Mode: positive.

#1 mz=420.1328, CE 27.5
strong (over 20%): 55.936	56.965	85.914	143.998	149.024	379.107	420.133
Unknown.

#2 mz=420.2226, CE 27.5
strong (over 20%): 81.070 [C6H9+]
medium (5 to 20%): 85.029 [C4H5O2+]	95.086 [C7H11+]	127.039 [C6H7O3+]	137.132 [C10H17+]
weak (up to 5%): 67.055	69.034	69.071	79.055 [C6H7+]	87.008	97.029 [C5H5O2+]	105.019 [C3H5O4+]	145.050
Ion C19H34NO9+, likely [M+NH4]+ of C19H30O9; structure open. (p = 0.98).
Structure candidates for C19H30O9 [M+NH4]+, most likely first: C=CC(C)(CCC=C(C)C)OC1OC(COC(=O)CC(=O)O)C(O)C(O)C1O (0.44); CC(C)=CCCC(C)=CCOC1OC(COC(=O)CC(=O)O)C(O)C(O)C1O (0.33); not listed (0.23)

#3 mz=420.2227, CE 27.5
strong (over 20%): 119.086 [C9H11+]	161.132 [C12H17+]	205.122 [C13H17O2+]	223.133 [C13H19O3+]
medium (5 to 20%): 105.070 [C8H9+]	133.102 [C10H13+]	159.117 [C12H15+]	177.128 [C12H17O+]
weak (up to 5%): 69.034	70.066	91.055 [C7H7+]	108.847	121.065	147.026	268.229	316.113
Ion C19H34NO9+, likely [M+NH4]+ of C19H30O9; structure open. (p = 0.91).

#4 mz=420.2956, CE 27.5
strong (over 20%): 67.055 [C5H7+]	79.055 [C6H7+]	81.071 [C6H9+]	91.055 [C7H7+]	93.071 [C7H9+]	95.086 [C7H11+]	107.086 [C8H11+]	109.102 [C8H13+]	121.102 [C9H13+]	133.101 [C10H13+]	135.117 [C10H15+]	215.180 [C16H23+]	233.190	325.238 [C19H33O4+ loss of C2H9NO3]
medium (5 to 20%): 55.055 [C4H7+]	69.071 [C5H9+]	83.086 [C6H11+]	97.065 [C6H9O+]	105.070 [C8H9+]	131.085 [C10H11+]	307.229	385.257
Ion C21H42NO7+, likely [M+NH4]+ of C21H38O7; structure open. (p = 0.93).

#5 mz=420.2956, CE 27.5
strong (over 20%): 67.055 [C5H7+]	79.055 [C6H7+]	81.070 [C6H9+]	91.055 [C7H7+]	93.070 [C7H9+]	95.086 [C7H11+]	107.086 [C8H11+]	109.102 [C8H13+]	121.102 [C9H13+]	133.101 [C10H13+]	135.117 [C10H15+]	233.189	325.237	385.258 [C21H37O6+ loss of H2O + NH3]
medium (5 to 20%): 55.055 [C4H7+]	69.071 [C5H9+]	83.086 [C6H11+]	105.070 [C8H9+]	123.117 [C9H15+]	131.086 [C10H11+]	215.180 [C16H23+]	251.201
Ion C21H42NO7+, likely [M+NH4]+ of C21H38O7; structure open. (p = 0.93).

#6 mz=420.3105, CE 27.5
strong (over 20%): 67.055 [C5H7+]	70.066 [C4H8N+]	81.070 [C6H9+]	93.070 [C7H9+]	95.086 [C7H11+]	114.055 [C5H8NO2+]	114.092 [C6H12NO+]	121.101 [C9H13+]	142.086 [C7H12NO2+]	147.044 [C9H7O2+]	160.097 [C7H14NO3+]	420.311 [C25H42NO4+ precursor]
medium (5 to 20%): 79.055 [C6H7+]	86.061 [C4H8NO+]	91.055 [C7H7+]	107.086 [C8H11+]	119.050 [C8H7O+]	123.118 [C9H15+]	135.117 [C10H15+]	148.047	165.055 [C9H9O3+]	221.191 [C15H25O+]
Ion C25H42NO4+, likely [M+H]+ of C25H41NO4; structure open. Likely class: Carboxylic acids and derivatives. (p = 0.91).

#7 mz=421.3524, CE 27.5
strong (over 20%): 57.071 [C4H9+]	71.086 [C5H11+]	85.102 [C6H13+]	89.060	130.086	133.086	239.150 [C10H23O6+]
medium (5 to 20%): 69.070 [C5H9+]	151.998	209.015	212.122	218.096	251.223	266.270	342.264	368.004
Ion C23H49O6+, likely [M+H]+ of C23H48O6; structure open. Likely class: Organooxygen compounds. (p = 0.94).
Structure candidates for C23H48O6 [M+H]+, most likely first: 2-[2-[2-[2-(2-tridecoxyethoxy)ethoxy]ethoxy]ethoxy]ethanol, CCCCCCCCCCCCCOCCOCCOCCOCCOCCO (0.48); not listed (0.52)

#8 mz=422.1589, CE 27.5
strong (over 20%): 55.019 [C3H3O+]	69.071 [C5H9+]	84.045 [C4H6NO+]	97.065 [C6H9O+]	116.017 [C4H6NOS+]	162.022 [C5H8NO3S+]	190.090 [C8H16NO2S+]	276.090 [C11H18NO5S+]
medium (5 to 20%): 58.996 [C2H3S+]	76.022 [C2H6NS+]	127.058 [C7H11S+]	129.066 [C5H9N2O2+]	144.011 [C5H6NO2S+]	172.079 [C8H14NOS+]	258.079 [C11H16NO4S+]	293.117 [C11H21N2O5S+]	347.127 [C14H23N2O6S+ loss of C2H5NO2]
weak (up to 5%): 74.007 [C2H4NS+]	86.990 [C3H3OS+]	115.076 [C6H11O2+]	130.050 [C5H8NO3+]	200.074 [C9H14NO2S+]
Ion C16H28N3O8S+, likely [M+H]+ of C16H27N3O8S; structure open. Likely class: Carboxylic acids and derivatives. (p = 0.92).
Structure candidates for C16H27N3O8S [M+H]+, most likely first: CCCC(CC(=O)O)SCC(NC(=O)CCC(N)C(=O)O)C(=O)NCC(=O)O (in silico) (0.11); CCC(O)C(CC=O)SCC(NC(=O)CCC(N)C(=O)O)C(=O)NCC(=O)O (in silico) (0.03); not listed (0.86)

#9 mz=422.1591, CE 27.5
strong (over 20%): 55.019 [C3H3O+]	69.071 [C5H9+]	84.045 [C4H6NO+]	97.065 [C6H9O+]	116.017 [C4H6NOS+]	162.022 [C5H8NO3S+]	190.089 [C8H16NO2S+]	293.116 [C11H21N2O5S+]
medium (5 to 20%): 58.996 [C2H3S+]	74.007 [C2H4NS+]	76.022 [C2H6NS+]	86.990 [C3H3OS+]	127.058 [C7H11S+]	129.066 [C5H9N2O2+]	144.011 [C5H6NO2S+]	172.079 [C8H14NOS+]	200.074 [C9H14NO2S+]	258.079 [C11H16NO4S+]	276.089	347.128 [C14H23N2O6S+ loss of C2H5NO2]
weak (up to 5%): 73.066 [C4H9O+]	155.053
Ion C16H28N3O8S+, likely [M+H]+ of C16H27N3O8S; structure open. Likely class: Carboxylic acids and derivatives. (p = 0.92).
Structure candidates for C16H27N3O8S [M+H]+, most likely first: CCCC(CC(=O)O)SCC(NC(=O)CCC(N)C(=O)O)C(=O)NCC(=O)O (in silico) (0.11); CCC(O)C(CC=O)SCC(NC(=O)CCC(N)C(=O)O)C(=O)NCC(=O)O (in silico) (0.03); not listed (0.86)

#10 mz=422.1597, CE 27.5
strong (over 20%): 135.044 [C8H7O2+]	392.150 [C23H22NO5+ loss of CH2O]	404.149 [C24H22NO5+ loss of H2O]	422.159 [C24H24NO6+ precursor]
medium (5 to 20%): 70.066 [C4H8N+]	106.065 [C7H8N+]	107.049 [C7H7O+]	159.044 [C10H7O2+]	160.052 [C10H8O2+•]	169.065 [C12H9O+]	202.077	203.086 [C16H11+]	205.102 [C16H13+]	231.081 [C17H11O+]	233.096 [C17H13O+]	235.076 [C16H11O2+]	261.091 [C18H13O2+]	265.086 [C17H13O3+]	289.085
weak (up to 5%): 80.050 [C5H6N+]	82.066 [C5H8N+]	219.080 [C16H11O+]
Composition C24H24NO6+; not identified further. (p = 0.92).

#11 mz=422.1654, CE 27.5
strong (over 20%): 57.034 [C3H5O+]	85.029 [C4H5O2+]	111.044 [C6H7O2+]	125.060 [C7H9O2+]	151.039 [C8H7O3+]	169.049 [C8H9O4+]	243.086 [C11H15O6+]
medium (5 to 20%): 51.904	53.033	64.007	65.039 [C5H5+]	69.034 [C4H5O+]	74.983	75.044 [C3H7O2+]	93.034 [C6H5O+]	119.120	134.060	137.060 [C8H9O2+]	154.027	225.075 [C11H13O5+]	269.312	356.206
Ion C17H28NO11+, likely [M+NH4]+ of C17H24O11; structure open. (p = 0.97).
Structure candidates for C17H24O11 [M+NH4]+, most likely first: COc1cc(C(=O)OCC(O)CO)ccc1OC1OC(CO)C(O)C(O)C1O (in silico) (0.15); COc1cc(C(=O)O)ccc1OC(CO)COC1OC(CO)C(O)C(O)C1O (in silico) (0.05); not listed (0.80)

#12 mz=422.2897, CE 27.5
strong (over 20%): 67.055 [C5H7+]	81.070 [C6H9+]	95.086 [C7H11+]	109.102 [C8H13+]	119.049 [C8H7O+]	123.117 [C9H15+]	147.044 [C9H7O2+]
medium (5 to 20%): 55.055 [C4H7+]	69.071 [C5H9+]	79.055 [C6H7+]	83.086 [C6H11+]	91.055 [C7H7+]	93.070 [C7H9+]	107.086 [C8H11+]	121.102 [C9H13+]	135.117 [C10H15+]	165.053	205.195 [C15H25+]	223.206 [C15H27O+]	241.216 [C15H29O2+]
weak (up to 5%): 97.102 [C7H13+]	149.132 [C11H17+]
Ion C24H40NO5+, likely [M+NH4]+ of C24H36O5; structure open. (p = 0.99).

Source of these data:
Species named by the depositors: Ginkgo biloba
Instrument: Q Exactive
Data set: Reference metabolome of Ginkgo biloba, several tissues, redundant spectra removed
